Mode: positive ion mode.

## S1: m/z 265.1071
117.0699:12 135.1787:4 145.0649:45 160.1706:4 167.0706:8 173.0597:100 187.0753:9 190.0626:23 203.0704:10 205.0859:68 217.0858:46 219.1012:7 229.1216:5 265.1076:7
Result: Ion formula C14H17O5+; adduct and structure open. Retention time: 3.7 min.
Assigned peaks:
  265.1076: C14H17O5+ precursor
  219.1012: C13H15O3+ (CH2O2 lost)
  217.0858: C13H13O3+ (CH4O2 lost)
  205.0859: C12H13O3+ (C2H4O2 lost)
  203.0704: C12H11O3+ (C2H6O2 lost)
  190.0626: C11H10O3+•
  187.0753: C12H11O2+ (C2H6O3 lost)
  173.0597: C11H9O2+ (C3H8O3 lost)
  167.0706: C9H11O3+ (C5H6O2 lost)
  145.0649: C10H9O+
  117.0699: C9H9+

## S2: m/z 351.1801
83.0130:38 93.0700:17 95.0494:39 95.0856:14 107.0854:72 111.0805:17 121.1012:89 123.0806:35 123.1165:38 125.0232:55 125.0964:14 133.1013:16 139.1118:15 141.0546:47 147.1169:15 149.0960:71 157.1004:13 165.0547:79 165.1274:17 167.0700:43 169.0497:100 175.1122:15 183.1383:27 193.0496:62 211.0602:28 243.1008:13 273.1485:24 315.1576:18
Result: Likely formula C19H26O6 ([M+H]+, ion C19H27O6+). Retention time: 3.5 min.
Assigned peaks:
  273.1485: C17H21O3+ (C2H6O3 lost)
  211.0602: C10H11O5+
  193.0496: C10H9O4+
  183.1383: C11H19O2+
  175.1122: C12H15O+
  169.0497: C8H9O4+
  167.0700: C9H11O3+
  165.1274: C11H17O+
  165.0547: C9H9O3+
  157.1004: C12H13+
  149.0960: C10H13O+
  147.1169: C11H15+
  141.0546: C7H9O3+
  139.1118: C9H15O+
  133.1013: C10H13+
  125.0964: C8H13O+
  125.0232: C6H5O3+
  123.1165: C9H15+
  123.0806: C8H11O+
  121.1012: C9H13+
  111.0805: C7H11O+
  107.0854: C8H11+
  95.0856: C7H11+
  95.0494: C6H7O+
  93.0700: C7H9+
  83.0130: C4H3O2+

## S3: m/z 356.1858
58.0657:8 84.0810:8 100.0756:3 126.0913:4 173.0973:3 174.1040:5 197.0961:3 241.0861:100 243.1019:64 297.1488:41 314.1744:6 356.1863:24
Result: Ion formula C21H26NO4+; adduct and structure open. Retention time: 3.3 min.
Assigned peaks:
  356.1863: C21H26NO4+ precursor
  314.1744: C19H24NO3+ (C2H2O lost)
  297.1488: C19H21O3+ (C2H5NO lost)
  243.1019: C15H15O3+
  241.0861: C15H13O3+
  126.0913: C7H12NO+
  84.0810: C5H10N+
  58.0657: C3H8N+

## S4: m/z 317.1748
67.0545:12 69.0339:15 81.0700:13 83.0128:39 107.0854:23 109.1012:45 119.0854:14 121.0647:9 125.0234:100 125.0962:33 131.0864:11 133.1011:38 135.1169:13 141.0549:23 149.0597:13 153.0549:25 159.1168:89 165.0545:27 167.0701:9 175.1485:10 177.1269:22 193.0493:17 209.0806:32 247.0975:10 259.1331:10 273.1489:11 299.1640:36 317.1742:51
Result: Ion formula C19H25O4+; adduct and structure open. Retention time: 3.4 min.
Assigned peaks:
  317.1742: C19H25O4+ precursor
  299.1640: C19H23O3+ (H2O lost)
  273.1489: C17H21O3+ (C2H4O lost)
  259.1331: C16H19O3+ (C3H6O lost)
  209.0806: C11H13O4+
  193.0493: C10H9O4+
  177.1269: C12H17O+
  175.1485: C13H19+
  167.0701: C9H11O3+
  165.0545: C9H9O3+
  159.1168: C12H15+
  153.0549: C8H9O3+
  149.0597: C9H9O2+
  141.0549: C7H9O3+
  135.1169: C10H15+
  133.1011: C10H13+
  131.0864: C10H11+
  125.0962: C8H13O+
  125.0234: C6H5O3+
  121.0647: C8H9O+
  119.0854: C9H11+
  109.1012: C8H13+
  107.0854: C8H11+
  83.0128: C4H3O2+
  81.0700: C6H9+
  69.0339: C4H5O+
  67.0545: C5H7+

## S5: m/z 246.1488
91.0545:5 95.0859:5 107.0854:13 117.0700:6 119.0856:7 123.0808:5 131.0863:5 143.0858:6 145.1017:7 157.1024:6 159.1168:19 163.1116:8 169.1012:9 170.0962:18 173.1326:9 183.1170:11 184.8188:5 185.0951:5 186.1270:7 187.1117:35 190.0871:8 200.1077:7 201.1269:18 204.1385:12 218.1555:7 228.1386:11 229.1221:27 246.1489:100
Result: Ion formula C15H20NO2+; adduct and structure open. Retention time: 3.4 min.
Assigned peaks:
  246.1489: C15H20NO2+ precursor
  229.1221: C15H17O2+ (NH3 lost)
  228.1386: C15H18NO+ (H2O lost)
  204.1385: C13H18NO+ (C2H2O lost)
  201.1269: C14H17O+ (CH3NO lost)
  200.1077: C13H14NO+ (C2H6O lost)
  190.0871: C11H12NO2+ (C4H8 lost)
  187.1117: C13H15O+ (C2H5NO lost)
  186.1270: C13H16N+ (C2H4O2 lost)
  185.0951: C13H13O+ (C2H7NO lost)
  183.1170: C14H15+ (CH5NO2 lost)
  173.1326: C13H17+ (C2H3NO2 lost)
  170.0962: C12H12N+ (C3H8O2 lost)
  169.1012: C13H13+ (C2H7NO2 lost)
  163.1116: C11H15O+ (C4H5NO lost)
  159.1168: C12H15+ (C3H5NO2 lost)
  145.1017: C11H13+
  143.0858: C11H11+
  131.0863: C10H11+
  123.0808: C8H11O+
  119.0856: C9H11+
  117.0700: C9H9+
  107.0854: C8H11+
  95.0859: C7H11+
  91.0545: C7H7+

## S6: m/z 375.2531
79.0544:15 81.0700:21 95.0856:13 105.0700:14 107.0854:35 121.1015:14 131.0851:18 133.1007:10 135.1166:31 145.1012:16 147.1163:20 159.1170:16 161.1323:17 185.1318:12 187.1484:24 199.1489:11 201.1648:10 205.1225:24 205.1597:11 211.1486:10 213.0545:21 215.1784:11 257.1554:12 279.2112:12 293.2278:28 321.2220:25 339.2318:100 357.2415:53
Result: Level 3: C23H34O4 | [M+H]+ | Digitoxigenin or isomer | CC12CCC(O)CC1CCC1C2CCC2(C)C(C3=CC(=O)OC3)CCC12O. (Steroids and steroid derivatives). Retention time: 3.6 min.
Assigned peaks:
  357.2415: C23H33O3+ (H2O lost)
  339.2318: C23H31O2+ (2 H2O lost)
  321.2220: C23H29O+ (3 H2O lost)
  279.2112: C21H27+ (C2H8O4 lost)
  205.1225: C13H17O2+
  199.1489: C15H19+
  187.1484: C14H19+
  185.1318: C14H17+
  161.1323: C12H17+
  159.1170: C12H15+
  147.1163: C11H15+
  145.1012: C11H13+
  135.1166: C10H15+
  133.1007: C10H13+
  131.0851: C10H11+
  121.1015: C9H13+
  107.0854: C8H11+
  105.0700: C8H9+
  95.0856: C7H11+
  81.0700: C6H9+
  79.0544: C6H7+

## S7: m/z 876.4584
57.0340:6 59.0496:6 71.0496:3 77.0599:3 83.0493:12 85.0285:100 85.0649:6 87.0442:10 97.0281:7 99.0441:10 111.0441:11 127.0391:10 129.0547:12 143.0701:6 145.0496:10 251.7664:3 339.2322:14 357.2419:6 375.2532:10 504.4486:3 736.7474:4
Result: [M+NH4]+, C42H66O18, O(C1OC(COC2OC(CO)C(O)C(O)C2O)C(O)C(O)C1O)C1C(C)OC(OC2CCC3(C)C(CCC4C3CCC3(C)C(C5=CC(=O)OC5)CCC43O)C2)C(O)C1OC, Thevetin B [level 2] A positional isomer or stereoisomer could give the same spectrum. (Lipids and lipid-like molecules / Steroids and steroid derivatives). Retention time: 3.6 min.
Assigned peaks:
  375.2532: C23H35O4+
  357.2419: C23H33O3+
  339.2322: C23H31O2+
  145.0496: C6H9O4+
  143.0701: C7H11O3+
  129.0547: C6H9O3+
  127.0391: C6H7O3+
  111.0441: C6H7O2+
  99.0441: C5H7O2+
  97.0281: C5H5O2+
  87.0442: C4H7O2+
  85.0649: C5H9O+
  85.0285: C4H5O2+
  83.0493: C5H7O+
  77.0599: C3H9O2+
  71.0496: C4H7O+
  59.0496: C3H7O+
  57.0340: C3H5O+

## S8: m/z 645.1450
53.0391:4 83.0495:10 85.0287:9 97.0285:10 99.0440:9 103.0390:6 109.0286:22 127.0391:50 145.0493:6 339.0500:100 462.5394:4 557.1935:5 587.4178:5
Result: Likely formula C30H28O16 ([M+H]+, ion C30H29O16+). Retention time: 3.1 min.
Assigned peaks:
  339.0500: C18H11O7+
  145.0493: C6H9O4+
  127.0391: C6H7O3+
  109.0286: C6H5O2+
  103.0390: C4H7O3+
  99.0440: C5H7O2+
  97.0285: C5H5O2+
  85.0287: C4H5O2+
  83.0495: C5H7O+
  53.0391: C4H5+
Possible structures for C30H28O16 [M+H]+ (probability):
  CC(O)(CC(=O)O)CC(=O)OCC1OC(Oc2cc3oc(=O)c(Oc4ccc5ccc(=O)oc5c4)cc3cc2O)C(O)C(O)C1O, p=0.44
  none of these, p=0.56

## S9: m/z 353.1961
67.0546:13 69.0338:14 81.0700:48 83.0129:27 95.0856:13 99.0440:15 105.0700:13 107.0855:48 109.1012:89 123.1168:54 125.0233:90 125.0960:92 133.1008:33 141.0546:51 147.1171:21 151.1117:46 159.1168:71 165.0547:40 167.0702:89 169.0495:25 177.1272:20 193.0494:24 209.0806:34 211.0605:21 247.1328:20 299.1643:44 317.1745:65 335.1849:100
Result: Ion formula C19H29O6+; adduct and structure open. Retention time: 3.3 min.
Assigned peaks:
  335.1849: C19H27O5+ (H2O lost)
  317.1745: C19H25O4+ (2 H2O lost)
  299.1643: C19H23O3+ (3 H2O lost)
  247.1328: C15H19O3+
  211.0605: C10H11O5+
  209.0806: C11H13O4+
  193.0494: C10H9O4+
  177.1272: C12H17O+
  169.0495: C8H9O4+
  167.0702: C9H11O3+
  165.0547: C9H9O3+
  159.1168: C12H15+
  151.1117: C10H15O+
  147.1171: C11H15+
  141.0546: C7H9O3+
  133.1008: C10H13+
  125.0960: C8H13O+
  125.0233: C6H5O3+
  123.1168: C9H15+
  109.1012: C8H13+
  107.0855: C8H11+
  105.0700: C8H9+
  99.0440: C5H7O2+
  95.0856: C7H11+
  83.0129: C4H3O2+
  81.0700: C6H9+
  69.0338: C4H5O+
  67.0546: C5H7+

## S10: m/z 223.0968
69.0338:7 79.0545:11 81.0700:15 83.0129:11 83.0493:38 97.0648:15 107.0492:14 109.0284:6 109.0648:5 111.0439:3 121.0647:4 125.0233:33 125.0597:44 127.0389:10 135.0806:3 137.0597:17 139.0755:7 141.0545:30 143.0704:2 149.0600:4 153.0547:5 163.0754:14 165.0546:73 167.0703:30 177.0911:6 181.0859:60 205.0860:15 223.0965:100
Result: Ion formula C12H15O4+; adduct and structure open. Likely class: Pyrans. Retention time: 3.1 min.
Assigned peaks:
  223.0965: C12H15O4+ precursor
  205.0860: C12H13O3+ (H2O lost)
  181.0859: C10H13O3+ (C2H2O lost)
  177.0911: C11H13O2+ (CH2O2 lost)
  167.0703: C9H11O3+ (C3H4O lost)
  165.0546: C9H9O3+ (C3H6O lost)
  163.0754: C10H11O2+ (C2H4O2 lost)
  153.0547: C8H9O3+ (C4H6O lost)
  149.0600: C9H9O2+ (C3H6O2 lost)
  141.0545: C7H9O3+ (C5H6O lost)
  139.0755: C8H11O2+ (C4H4O2 lost)
  137.0597: C8H9O2+ (C4H6O2 lost)
  135.0806: C9H11O+ (C3H4O3 lost)
  127.0389: C6H7O3+ (C6H8O lost)
  125.0597: C7H9O2+ (C5H6O2 lost)
  125.0233: C6H5O3+ (C6H10O lost)
  121.0647: C8H9O+
  111.0439: C6H7O2+
  109.0648: C7H9O+
  109.0284: C6H5O2+
  107.0492: C7H7O+
  97.0648: C6H9O+
  83.0493: C5H7O+
  83.0129: C4H3O2+
  81.0700: C6H9+
  79.0545: C6H7+
  69.0338: C4H5O+

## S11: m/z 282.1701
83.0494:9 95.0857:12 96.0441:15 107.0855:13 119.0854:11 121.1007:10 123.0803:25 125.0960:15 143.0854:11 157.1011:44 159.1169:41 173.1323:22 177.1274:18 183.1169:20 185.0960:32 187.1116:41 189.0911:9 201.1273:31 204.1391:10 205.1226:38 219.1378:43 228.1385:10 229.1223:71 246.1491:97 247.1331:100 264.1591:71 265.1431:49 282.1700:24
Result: [M+H]+ of Cycloheximide (C15H23NO4); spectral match. CC1CC(C)C(=O)C(C(O)CC2CC(=O)NC(=O)C2)C1. Belongs to Piperidines. Retention time: 3.3 min.
Assigned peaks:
  282.1700: C15H24NO4+ precursor
  265.1431: C15H21O4+ (NH3 lost)
  264.1591: C15H22NO3+ (H2O lost)
  247.1331: C15H19O3+ (H2O + NH3 lost)
  246.1491: C15H20NO2+ (2 H2O lost)
  229.1223: C15H17O2+ (2 H2O + NH3 lost)
  228.1385: C15H18NO+ (3 H2O lost)
  219.1378: C14H19O2+ (CH5NO2 lost)
  205.1226: C13H17O2+ (C2H7NO2 lost)
  204.1391: C13H18NO+ (C2H6O3 lost)
  201.1273: C14H17O+ (CH7NO3 lost)
  189.0911: C12H13O2+ (C3H11NO2 lost)
  187.1116: C13H15O+ (C2H9NO3 lost)
  185.0960: C13H13O+ (C2H11NO3 lost)
  183.1169: C14H15+ (CH9NO4 lost)
  177.1274: C12H17O+
  173.1323: C13H17+
  159.1169: C12H15+
  157.1011: C12H13+
  143.0854: C11H11+
  125.0960: C8H13O+
  123.0803: C8H11O+
  121.1007: C9H13+
  119.0854: C9H11+
  107.0855: C8H11+
  96.0441: C5H6NO+
  95.0857: C7H11+
  83.0494: C5H7O+

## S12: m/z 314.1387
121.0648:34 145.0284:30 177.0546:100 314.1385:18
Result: Level 2: feruloyltyramine | C18H19NO4 | [M+H]+ | COc1cc(C=CC(=O)NCCc2ccc(O)cc2)ccc1O. Compound class: Benzenoids > Phenols. Retention time: 3.4 min.
Assigned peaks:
  314.1385: C18H20NO4+ precursor
  177.0546: C10H9O3+ feruloyl acylium
  145.0284: C9H5O2+
  121.0648: C8H9O+

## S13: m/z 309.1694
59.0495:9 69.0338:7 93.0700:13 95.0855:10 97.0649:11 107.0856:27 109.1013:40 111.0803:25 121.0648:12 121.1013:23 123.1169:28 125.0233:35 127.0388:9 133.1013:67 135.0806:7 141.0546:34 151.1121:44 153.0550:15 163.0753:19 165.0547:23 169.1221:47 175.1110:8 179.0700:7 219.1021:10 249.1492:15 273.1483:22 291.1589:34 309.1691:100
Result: Ion formula C17H25O5+; adduct and structure open. Retention time: 3.5 min.
Assigned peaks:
  309.1691: C17H25O5+ precursor
  291.1589: C17H23O4+ (H2O lost)
  273.1483: C17H21O3+ (2 H2O lost)
  249.1492: C15H21O3+ (C2H4O2 lost)
  219.1021: C13H15O3+ (C4H10O2 lost)
  179.0700: C10H11O3+
  175.1110: C12H15O+
  169.1221: C10H17O2+
  165.0547: C9H9O3+
  163.0753: C10H11O2+
  153.0550: C8H9O3+
  151.1121: C10H15O+
  141.0546: C7H9O3+
  135.0806: C9H11O+
  133.1013: C10H13+
  127.0388: C6H7O3+
  125.0233: C6H5O3+
  123.1169: C9H15+
  121.1013: C9H13+
  121.0648: C8H9O+
  111.0803: C7H11O+
  109.1013: C8H13+
  107.0856: C8H11+
  97.0649: C6H9O+
  95.0855: C7H11+
  93.0700: C7H9+
  69.0338: C4H5O+
  59.0495: C3H7O+

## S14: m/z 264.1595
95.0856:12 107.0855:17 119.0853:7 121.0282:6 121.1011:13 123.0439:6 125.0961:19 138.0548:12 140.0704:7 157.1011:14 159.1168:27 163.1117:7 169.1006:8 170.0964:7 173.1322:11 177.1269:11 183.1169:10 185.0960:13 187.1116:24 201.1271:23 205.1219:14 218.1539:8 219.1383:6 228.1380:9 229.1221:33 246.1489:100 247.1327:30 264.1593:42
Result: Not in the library, but it fragments like Cycloheximide (CC1CC(C)C(=O)C(C(O)CC2CC(=O)NC(=O)C2)C1) offset by -18.0106 = -H2O. Ion formula C15H22NO3+. Reads as water lost: an anhydro form, or an in-source dehydration ion of the same compound. The scaffold is a hypothesis. Possibly an in-source product of S11. Retention time: 3.3 min.
Assigned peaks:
  264.1593: C15H22NO3+ precursor
  247.1327: C15H19O3+ (NH3 lost)
  246.1489: C15H20NO2+ (H2O lost)
  229.1221: C15H17O2+ (H2O + NH3 lost)
  228.1380: C15H18NO+ (2 H2O lost)
  219.1383: C14H19O2+ (CH3NO lost)
  218.1539: C14H20NO+ (CH2O2 lost)
  205.1219: C13H17O2+ (C2H5NO lost)
  201.1271: C14H17O+ (CH5NO2 lost)
  187.1116: C13H15O+ (C2H7NO2 lost)
  185.0960: C13H13O+ (C2H9NO2 lost)
  183.1169: C14H15+ (CH7NO3 lost)
  177.1269: C12H17O+ (C3H5NO2 lost)
  173.1322: C13H17+ (C2H5NO3 lost)
  170.0964: C12H12N+ (C3H10O3 lost)
  169.1006: C13H13+ (C2H9NO3 lost)
  163.1117: C11H15O+
  159.1168: C12H15+
  157.1011: C12H13+
  140.0704: C7H10NO2+
  138.0548: C7H8NO2+
  125.0961: C8H13O+
  123.0439: C7H7O2+
  121.1011: C9H13+
  121.0282: C7H5O2+
  119.0853: C9H11+
  107.0855: C8H11+
  95.0856: C7H11+

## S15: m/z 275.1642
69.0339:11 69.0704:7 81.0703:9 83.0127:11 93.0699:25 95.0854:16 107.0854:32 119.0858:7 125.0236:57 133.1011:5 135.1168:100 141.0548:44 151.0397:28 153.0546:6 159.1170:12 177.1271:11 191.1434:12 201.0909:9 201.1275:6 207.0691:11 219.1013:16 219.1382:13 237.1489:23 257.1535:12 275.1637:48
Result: Ion formula C17H23O3+; adduct and structure open. Retention time: 3.1 min.
Assigned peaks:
  275.1637: C17H23O3+ precursor
  257.1535: C17H21O2+ (H2O lost)
  237.1489: C14H21O3+ (C3H2 lost)
  219.1382: C14H19O2+ (C3H4O lost)
  219.1013: C13H15O3+ (C4H8 lost)
  201.1275: C14H17O+ (C3H6O2 lost)
  201.0909: C13H13O2+ (C4H10O lost)
  191.1434: C13H19O+ (C4H4O2 lost)
  177.1271: C12H17O+ (C5H6O2 lost)
  159.1170: C12H15+
  153.0546: C8H9O3+
  151.0397: C8H7O3+
  141.0548: C7H9O3+
  135.1168: C10H15+
  133.1011: C10H13+
  125.0236: C6H5O3+
  119.0858: C9H11+
  107.0854: C8H11+
  95.0854: C7H11+
  93.0699: C7H9+
  83.0127: C4H3O2+
  81.0703: C6H9+
  69.0704: C5H9+
  69.0339: C4H5O+

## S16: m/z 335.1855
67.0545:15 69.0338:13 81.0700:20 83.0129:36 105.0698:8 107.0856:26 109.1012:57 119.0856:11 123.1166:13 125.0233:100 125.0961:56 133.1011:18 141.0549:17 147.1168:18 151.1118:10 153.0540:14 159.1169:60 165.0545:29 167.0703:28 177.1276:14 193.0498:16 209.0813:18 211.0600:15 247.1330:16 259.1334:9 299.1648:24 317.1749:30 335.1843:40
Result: Ion formula C19H27O5+; adduct and structure open. Retention time: 3.3 min.
Assigned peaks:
  335.1843: C19H27O5+ precursor
  317.1749: C19H25O4+ (H2O lost)
  299.1648: C19H23O3+ (2 H2O lost)
  259.1334: C16H19O3+ (C3H8O2 lost)
  247.1330: C15H19O3+ (C4H8O2 lost)
  211.0600: C10H11O5+
  209.0813: C11H13O4+
  193.0498: C10H9O4+
  177.1276: C12H17O+
  167.0703: C9H11O3+
  165.0545: C9H9O3+
  159.1169: C12H15+
  153.0540: C8H9O3+
  151.1118: C10H15O+
  147.1168: C11H15+
  141.0549: C7H9O3+
  133.1011: C10H13+
  125.0961: C8H13O+
  125.0233: C6H5O3+
  123.1166: C9H15+
  119.0856: C9H11+
  109.1012: C8H13+
  107.0856: C8H11+
  105.0698: C8H9+
  83.0129: C4H3O2+
  81.0700: C6H9+
  69.0338: C4H5O+
  67.0545: C5H7+

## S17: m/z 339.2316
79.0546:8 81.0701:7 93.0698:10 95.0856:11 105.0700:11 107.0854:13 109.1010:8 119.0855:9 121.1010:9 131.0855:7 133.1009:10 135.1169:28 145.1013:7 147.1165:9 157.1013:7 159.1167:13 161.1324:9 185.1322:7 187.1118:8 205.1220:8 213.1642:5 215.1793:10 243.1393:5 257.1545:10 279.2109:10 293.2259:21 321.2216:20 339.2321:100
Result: Ion formula C23H31O2+; adduct and structure open. Likely class: Steroids and steroid derivatives. Retention time: 3.6 min.
Assigned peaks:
  339.2321: C23H31O2+ precursor
  321.2216: C23H29O+ (H2O lost)
  293.2259: C22H29+ (CH2O2 lost)
  279.2109: C21H27+ (C2H4O2 lost)
  257.1545: C17H21O2+ (C6H10 lost)
  215.1793: C16H23+
  213.1642: C16H21+
  205.1220: C13H17O2+
  187.1118: C13H15O+
  185.1322: C14H17+
  161.1324: C12H17+
  159.1167: C12H15+
  157.1013: C12H13+
  147.1165: C11H15+
  145.1013: C11H13+
  135.1169: C10H15+
  133.1009: C10H13+
  131.0855: C10H11+
  121.1010: C9H13+
  119.0855: C9H11+
  109.1010: C8H13+
  107.0854: C8H11+
  105.0700: C8H9+
  95.0856: C7H11+
  93.0698: C7H9+
  81.0701: C6H9+
  79.0546: C6H7+

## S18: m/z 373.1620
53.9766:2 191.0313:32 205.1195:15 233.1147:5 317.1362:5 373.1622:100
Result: Ion formula C19H26NaO6+; adduct and structure open. Retention time: 3.6 min.
Assigned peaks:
  373.1622: C19H26NaO6+ precursor
  317.1362: C16H22NaO5+ (C3H4O lost)
  233.1147: C12H18NaO3+
  205.1195: C11H18NaO2+
  191.0313: C8H8NaO4+

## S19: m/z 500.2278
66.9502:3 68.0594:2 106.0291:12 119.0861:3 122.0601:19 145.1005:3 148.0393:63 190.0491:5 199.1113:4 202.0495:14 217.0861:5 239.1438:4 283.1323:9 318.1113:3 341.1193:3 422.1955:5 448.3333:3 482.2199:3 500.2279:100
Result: Likely formula C27H33NO8 ([M+H]+, ion C27H34NO8+). Likely class: Steroids and steroid derivatives. Retention time: 3.5 min.
Assigned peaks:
  500.2279: C27H34NO8+ precursor
  422.1955: C25H28NO5+ (C2H6O3 lost)
  283.1323: C18H19O3+
  239.1438: C17H19O+
  217.0861: C13H13O3+
  202.0495: C11H8NO3+
  199.1113: C14H15O+
  190.0491: C10H8NO3+
  148.0393: C8H6NO2+
  145.1005: C11H13+
  122.0601: C7H8NO+
  119.0861: C9H11+
  106.0291: C6H4NO+
Possible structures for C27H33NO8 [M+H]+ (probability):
  1,11-dideacetyl pyripyropene A, CC(=O)OC1CC2C(C)(CO)C(O)CCC2(C)C2C(O)c3c(cc(-c4cccnc4)oc3=O)OC12C, p=0.10
  COC1OCC2(C)C(CCC3(C)C2CC(O)C2(C)Oc4cc(-c5cccnc5)oc(=O)c4C(O)C32)O1, p=0.06
  CC(=O)OCC1(C)C(O)CCC2(C)C1CC(O)C1(C)Oc3cc(-c4cccnc4)oc(=O)c3C(O)C21 (in silico), p=0.06
  none of these, p=0.78

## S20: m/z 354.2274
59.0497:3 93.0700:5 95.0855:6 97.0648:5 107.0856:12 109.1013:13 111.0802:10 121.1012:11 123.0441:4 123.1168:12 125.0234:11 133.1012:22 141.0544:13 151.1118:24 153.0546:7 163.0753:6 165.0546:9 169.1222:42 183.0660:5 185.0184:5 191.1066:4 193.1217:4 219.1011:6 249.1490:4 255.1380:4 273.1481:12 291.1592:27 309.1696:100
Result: Best ion formula, uncertain: C19H32NO5+. Retention time: 3.6 min.
Assigned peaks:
  309.1696: C17H25O5+ (C2H7N lost)
  291.1592: C17H23O4+ (C2H9NO lost)
  273.1481: C17H21O3+ (C2H11NO2 lost)
  255.1380: C17H19O2+ (C2H13NO3 lost)
  249.1490: C15H21O3+
  191.1066: C12H15O2+
  183.0660: C9H11O4+
  169.1222: C10H17O2+
  165.0546: C9H9O3+
  163.0753: C10H11O2+
  153.0546: C8H9O3+
  151.1118: C10H15O+
  141.0544: C7H9O3+
  133.1012: C10H13+
  125.0234: C6H5O3+
  123.1168: C9H15+
  121.1012: C9H13+
  111.0802: C7H11O+
  109.1013: C8H13+
  107.0856: C8H11+
  97.0648: C6H9O+
  95.0855: C7H11+
  93.0700: C7H9+

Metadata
Instrument: Q Exactive
Preparation in this study: Natural product library plates analysed by LC-MS/MS, Q Exactive, positive ionisation mode.
Method: Q Exactive, positive mode
Material: natural product library plate
Dataset: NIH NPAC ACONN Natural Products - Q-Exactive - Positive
